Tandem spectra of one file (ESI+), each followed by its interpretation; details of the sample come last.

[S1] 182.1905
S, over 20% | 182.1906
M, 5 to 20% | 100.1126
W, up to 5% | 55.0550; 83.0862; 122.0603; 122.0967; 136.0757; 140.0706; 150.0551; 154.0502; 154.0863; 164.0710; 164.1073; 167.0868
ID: Ion formula C12H24N+; adduct and structure open. Confidence 1.00. Retention time: 6.5 min.
Assigned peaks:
182.1906: C12H24N+ precursor
100.1126: C6H14N+ (C6H10 lost)
83.0862: C6H11+ (C6H13N lost)
55.0550: C4H7+

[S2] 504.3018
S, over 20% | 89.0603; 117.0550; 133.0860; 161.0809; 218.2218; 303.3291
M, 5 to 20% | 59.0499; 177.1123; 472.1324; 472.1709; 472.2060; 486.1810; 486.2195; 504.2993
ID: Ion formula C21H46NO12+; adduct and structure open. Likely class: Carboxylic acids and derivatives. Confidence 0.95. Retention time: 6.5 min.
Candidates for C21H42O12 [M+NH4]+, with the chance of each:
O=C(O)CCOCCOCCOCCOCCOCCOCCOCCOCCOCCO, p=0.13
COC(=O)COCCOCCOCCOCCOCCOCCOCCOCCOCCO, p=0.05
not listed, p=0.82
Assigned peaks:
504.2993: C21H46NO12+ precursor
177.1123: C8H17O4+
161.0809: C7H13O4+
133.0860: C6H13O3+
117.0550: C5H9O3+
89.0603: C4H9O2+
59.0499: C3H7O+

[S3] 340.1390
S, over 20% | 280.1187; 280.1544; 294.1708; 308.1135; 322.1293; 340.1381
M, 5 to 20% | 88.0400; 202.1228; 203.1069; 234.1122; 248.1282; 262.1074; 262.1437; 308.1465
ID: Likely formula C16H21NO7 ([M+H]+, ion C16H22NO7+). Confidence 0.84. Retention time: 6.8 min.
Assigned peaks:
340.1381: C16H22NO7+ precursor
322.1293: C16H20NO6+ (H2O lost)
308.1135: C15H18NO6+ (CH4O lost)
280.1187: C14H18NO5+ (C2H4O2 lost)
262.1437: C15H20NO3+ (CH2O4 lost)
262.1074: C14H16NO4+ (C2H6O3 lost)
248.1282: C14H18NO3+ (C2H4O4 lost)
234.1122: C13H16NO3+
203.1069: C13H15O2+
202.1228: C13H16NO+
88.0400: C3H6NO2+

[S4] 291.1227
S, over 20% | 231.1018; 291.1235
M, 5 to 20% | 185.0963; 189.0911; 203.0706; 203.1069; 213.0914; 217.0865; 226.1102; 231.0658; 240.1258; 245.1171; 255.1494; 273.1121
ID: Ion formula C16H19O5+; adduct and structure open. Confidence 0.99. Retention time: 6.9 min.
Assigned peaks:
291.1235: C16H19O5+ precursor
273.1121: C16H17O4+ (H2O lost)
245.1171: C15H17O3+ (CH2O2 lost)
231.1018: C14H15O3+ (C2H4O2 lost)
231.0658: C13H11O4+ (C3H8O lost)
217.0865: C13H13O3+ (C3H6O2 lost)
213.0914: C14H13O2+ (C2H6O3 lost)
203.1069: C13H15O2+ (C3H4O3 lost)
203.0706: C12H11O3+ (C4H8O2 lost)
189.0911: C12H13O2+
185.0963: C13H13O+

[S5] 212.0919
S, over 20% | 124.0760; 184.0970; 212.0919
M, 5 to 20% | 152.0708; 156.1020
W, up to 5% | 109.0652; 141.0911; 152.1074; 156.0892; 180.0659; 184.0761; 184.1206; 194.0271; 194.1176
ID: Ion formula C10H14NO4+; adduct and structure open. Confidence 0.99. Retention time: 6.6 min.
Assigned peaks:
212.0919: C10H14NO4+ precursor
184.0970: C9H14NO3+ (CO lost)
156.1020: C8H14NO2+ (C2O2 lost)
152.0708: C8H10NO2+ (C2H4O2 lost)
124.0760: C7H10NO+ (C3H4O3 lost)

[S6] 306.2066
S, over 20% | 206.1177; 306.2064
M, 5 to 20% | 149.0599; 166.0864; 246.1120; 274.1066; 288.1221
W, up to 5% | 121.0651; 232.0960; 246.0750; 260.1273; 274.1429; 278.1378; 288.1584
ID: Likely formula C18H27NO3 ([M+H]+, ion C18H28NO3+). Confidence 0.95. Retention time: 6.5 min.
Candidates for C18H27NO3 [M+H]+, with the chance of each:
CC1(C)CC(O)CC(C)(C)N1CCOC(=O)c1ccccc1 (in silico), p=0.13
not listed, p=0.87
Assigned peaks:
306.2064: C18H28NO3+ precursor
206.1177: C12H16NO2+
166.0864: C9H12NO2+
149.0599: C9H9O2+
121.0651: C8H9O+

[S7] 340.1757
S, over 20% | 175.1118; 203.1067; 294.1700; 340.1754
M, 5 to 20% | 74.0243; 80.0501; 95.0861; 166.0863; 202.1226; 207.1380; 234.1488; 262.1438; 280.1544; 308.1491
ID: Likely formula C17H25NO6 ([M+H]+, ion C17H26NO6+). Likely class: Carboxylic acids and derivatives. Confidence 0.98. Retention time: 6.9 min.
Assigned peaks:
340.1754: C17H26NO6+ precursor
294.1700: C16H24NO4+ (CH2O2 lost)
280.1544: C15H22NO4+ (C2H4O2 lost)
262.1438: C15H20NO3+ (C2H6O3 lost)
234.1488: C14H20NO2+
207.1380: C13H19O2+
203.1067: C13H15O2+
202.1226: C13H16NO+
175.1118: C12H15O+
166.0863: C9H12NO2+
95.0861: C7H11+
80.0501: C5H6N+
74.0243: C2H4NO2+

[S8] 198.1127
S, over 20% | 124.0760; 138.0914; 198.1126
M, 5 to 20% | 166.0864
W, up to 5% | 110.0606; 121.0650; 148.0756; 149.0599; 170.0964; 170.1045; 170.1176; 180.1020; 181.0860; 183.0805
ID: Likely formula C10H15NO3 ([M+H]+, ion C10H16NO3+). Confidence 0.73. Retention time: 6.9 min.
Assigned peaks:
198.1126: C10H16NO3+ precursor
166.0864: C9H12NO2+ (CH4O lost)
138.0914: C8H12NO+ (C2H4O2 lost)
124.0760: C7H10NO+ (C3H6O2 lost)

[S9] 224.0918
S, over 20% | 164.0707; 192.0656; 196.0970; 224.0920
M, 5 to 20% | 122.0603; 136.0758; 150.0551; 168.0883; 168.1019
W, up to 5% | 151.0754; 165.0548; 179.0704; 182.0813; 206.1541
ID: Ion formula C11H14NO4+; adduct and structure open. Confidence 1.00. Retention time: 6.5 min.
Assigned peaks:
224.0920: C11H14NO4+ precursor
196.0970: C10H14NO3+ (CO lost)
192.0656: C10H10NO3+ (CH4O lost)
182.0813: C9H12NO3+ (C2H2O lost)
179.0704: C10H11O3+ (CH3NO lost)
168.1019: C9H14NO2+ (C2O2 lost)
164.0707: C9H10NO2+ (C2H4O2 lost)
151.0754: C9H11O2+ (C2H3NO2 lost)
150.0551: C8H8NO2+ (C3H6O2 lost)
136.0758: C8H10NO+ (C3H4O3 lost)
122.0603: C7H8NO+

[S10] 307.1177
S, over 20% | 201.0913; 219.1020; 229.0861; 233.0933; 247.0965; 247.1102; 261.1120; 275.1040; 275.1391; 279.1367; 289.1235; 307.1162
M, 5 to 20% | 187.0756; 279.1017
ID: Ion formula C16H19O6+; adduct and structure open. Confidence 0.99. Retention time: 6.7 min.
Assigned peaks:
307.1162: C16H19O6+ precursor
261.1120: C15H17O4+ (CH2O2 lost)
247.0965: C14H15O4+ (C2H4O2 lost)
229.0861: C14H13O3+ (C2H6O3 lost)
219.1020: C13H15O3+ (C3H4O3 lost)
201.0913: C13H13O2+
187.0756: C12H11O2+

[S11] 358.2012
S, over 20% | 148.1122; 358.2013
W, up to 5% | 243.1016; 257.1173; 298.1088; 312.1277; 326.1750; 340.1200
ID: Ion formula C21H28NO4+; adduct and structure open. Confidence 0.99. Retention time: 6.9 min.
Assigned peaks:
358.2013: C21H28NO4+ precursor
257.1173: C16H17O3+
148.1122: C10H14N+

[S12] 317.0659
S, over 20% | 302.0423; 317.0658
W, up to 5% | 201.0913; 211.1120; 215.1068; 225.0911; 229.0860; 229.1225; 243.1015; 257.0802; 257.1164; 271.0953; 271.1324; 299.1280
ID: Ion formula C16H13O7+; adduct and structure open. Confidence 0.99. Retention time: 6.7 min.
Assigned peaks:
317.0658: C16H13O7+ precursor
302.0423: C15H10O7+•

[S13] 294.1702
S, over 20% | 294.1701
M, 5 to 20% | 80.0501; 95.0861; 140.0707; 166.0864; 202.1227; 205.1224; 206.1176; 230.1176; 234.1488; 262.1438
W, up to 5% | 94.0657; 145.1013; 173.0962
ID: Ion formula C16H24NO4+; adduct and structure open. Confidence 0.99. Retention time: 6.9 min.
Assigned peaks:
294.1701: C16H24NO4+ precursor
262.1438: C15H20NO3+ (CH4O lost)
234.1488: C14H20NO2+ (C2H4O2 lost)
230.1176: C14H16NO2+ (C2H8O2 lost)
206.1176: C12H16NO2+ (C4H8O2 lost)
205.1224: C13H17O2+ (C3H7NO2 lost)
202.1227: C13H16NO+ (C3H8O3 lost)
173.0962: C12H13O+
166.0864: C9H12NO2+
145.1013: C11H13+
140.0707: C7H10NO2+
95.0861: C7H11+
94.0657: C6H8N+
80.0501: C5H6N+

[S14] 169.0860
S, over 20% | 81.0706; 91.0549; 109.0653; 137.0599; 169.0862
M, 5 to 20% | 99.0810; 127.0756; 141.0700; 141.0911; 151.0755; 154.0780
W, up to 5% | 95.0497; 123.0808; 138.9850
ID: Ion formula C9H13O3+; adduct and structure open. Confidence 1.00. Retention time: 6.8 min.
Assigned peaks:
169.0862: C9H13O3+ precursor
151.0755: C9H11O2+ (H2O lost)
141.0911: C8H13O2+ (CO lost)
137.0599: C8H9O2+ (CH4O lost)
127.0756: C7H11O2+ (C2H2O lost)
123.0808: C8H11O+ (CH2O2 lost)
109.0653: C7H9O+ (C2H4O2 lost)
99.0810: C6H11O+ (C3H2O2 lost)
95.0497: C6H7O+ (C3H6O2 lost)
91.0549: C7H7+ (C2H6O3 lost)
81.0706: C6H9+ (C3H4O3 lost)

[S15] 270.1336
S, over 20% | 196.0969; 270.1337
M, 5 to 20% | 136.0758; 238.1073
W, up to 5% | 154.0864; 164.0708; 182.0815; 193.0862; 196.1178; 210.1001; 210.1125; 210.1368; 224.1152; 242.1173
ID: Ion formula C13H20NO5+; adduct and structure open. Confidence 1.00. Retention time: 7.1 min.
Assigned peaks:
270.1337: C13H20NO5+ precursor
238.1073: C12H16NO4+ (CH4O lost)
196.0969: C10H14NO3+ (C3H6O2 lost)
154.0864: C8H12NO2+
136.0758: C8H10NO+

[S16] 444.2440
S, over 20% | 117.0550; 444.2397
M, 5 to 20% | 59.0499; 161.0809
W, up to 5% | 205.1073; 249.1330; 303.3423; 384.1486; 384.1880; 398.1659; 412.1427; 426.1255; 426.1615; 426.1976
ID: Likely formula C18H34O11 ([M+NH4]+, ion C18H38NO11+). Likely class: Carboxylic acids and derivatives. Confidence 0.95. Retention time: 7.0 min.
Candidates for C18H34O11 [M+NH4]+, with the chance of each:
COC(=O)COCCOCCOCCOCCOCCOCCOCC(=O)OC, p=0.46
O=C(O)CCOCCOCCOCCOCCOCCOCCOCCC(=O)O, p=0.05
not listed, p=0.49
Assigned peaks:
161.0809: C7H13O4+
117.0550: C5H9O3+
59.0499: C3H7O+

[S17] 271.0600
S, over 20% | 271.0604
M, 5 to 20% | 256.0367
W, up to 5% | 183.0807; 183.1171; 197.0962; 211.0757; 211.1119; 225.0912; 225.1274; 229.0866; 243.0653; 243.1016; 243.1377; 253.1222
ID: Ion formula C15H11O5+; adduct and structure open. Confidence 0.98. Retention time: 6.9 min.
Assigned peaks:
271.0604: C15H11O5+ precursor
256.0367: C14H8O5+•
243.0653: C14H11O4+ (CO lost)
183.0807: C13H11O+ (C2O4 lost)

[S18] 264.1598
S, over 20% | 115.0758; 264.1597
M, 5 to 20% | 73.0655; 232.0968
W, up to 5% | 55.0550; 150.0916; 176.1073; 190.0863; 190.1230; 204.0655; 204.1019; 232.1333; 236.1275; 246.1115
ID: Ion formula C15H22NO3+; adduct and structure open. Confidence 0.99. Retention time: 6.8 min.
Assigned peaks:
264.1597: C15H22NO3+ precursor
232.1333: C14H18NO2+ (CH4O lost)
204.1019: C12H14NO2+ (C3H8O lost)
190.1230: C12H16NO+ (C3H6O2 lost)
190.0863: C11H12NO2+ (C4H10O lost)
176.1073: C11H14NO+ (C4H8O2 lost)
150.0916: C9H12NO+
115.0758: C6H11O2+
73.0655: C4H9O+
55.0550: C4H7+

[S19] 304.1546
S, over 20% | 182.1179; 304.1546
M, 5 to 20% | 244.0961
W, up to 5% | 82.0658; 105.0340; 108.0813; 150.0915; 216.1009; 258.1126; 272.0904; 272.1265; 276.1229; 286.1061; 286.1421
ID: [M+H]+, C17H21NO4, COC(=O)C1C(OC(=O)c2ccccc2)CC2CCC1N2C, Cocaine [level 2]. (Benzenoids / Benzene and substituted derivatives). Retention time: 7.0 min.
Assigned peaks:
304.1546: C17H22NO4+ precursor
182.1179: C10H16NO2+ (piece *C1CC2CCC(C1C(=O)OC)N2C)
150.0915: C9H12NO+
108.0813: C7H10N+
105.0340: C7H5O+ benzoyl
82.0658: C5H8N+

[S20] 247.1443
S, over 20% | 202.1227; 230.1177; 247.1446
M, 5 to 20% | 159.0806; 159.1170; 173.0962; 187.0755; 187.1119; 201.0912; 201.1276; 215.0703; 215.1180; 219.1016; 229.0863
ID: Ion formula C14H19N2O2+; adduct and structure open. Confidence 0.98. Retention time: 6.8 min.
Assigned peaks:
247.1446: C14H19N2O2+ precursor
230.1177: C14H16NO2+ (NH3 lost)
215.1180: C13H15N2O+ (CH4O lost)
202.1227: C13H16NO+ (CH3NO lost)
201.0912: C13H13O2+ (CH6N2 lost)
187.1119: C13H15O+ (CH4N2O lost)
187.0755: C12H11O2+ (C2H8N2 lost)
173.0962: C12H13O+ (C2H6N2O lost)
159.1170: C12H15+ (C2H4N2O2 lost)
159.0806: C11H11O+ (C3H8N2O lost)

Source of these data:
Listed for the study as a whole: Synechococcus, environmental samples
Instrument: Orbitrap QExactive HF
Study design: Interlaboratory comparison of LC-MS/MS analysis of marine dissolved organic matter and algal extracts. Samples include algal extract, a marine DOM mixture, and their mixtures at different ratios, with blanks and QC.
Preparation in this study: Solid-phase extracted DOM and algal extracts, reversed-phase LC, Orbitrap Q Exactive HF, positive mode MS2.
Material: mixture of algal extract and marine DOM
Study: DOM Interlab-LCMS 2021 - lab15
Keywords: DOM, Interlab Study
Repository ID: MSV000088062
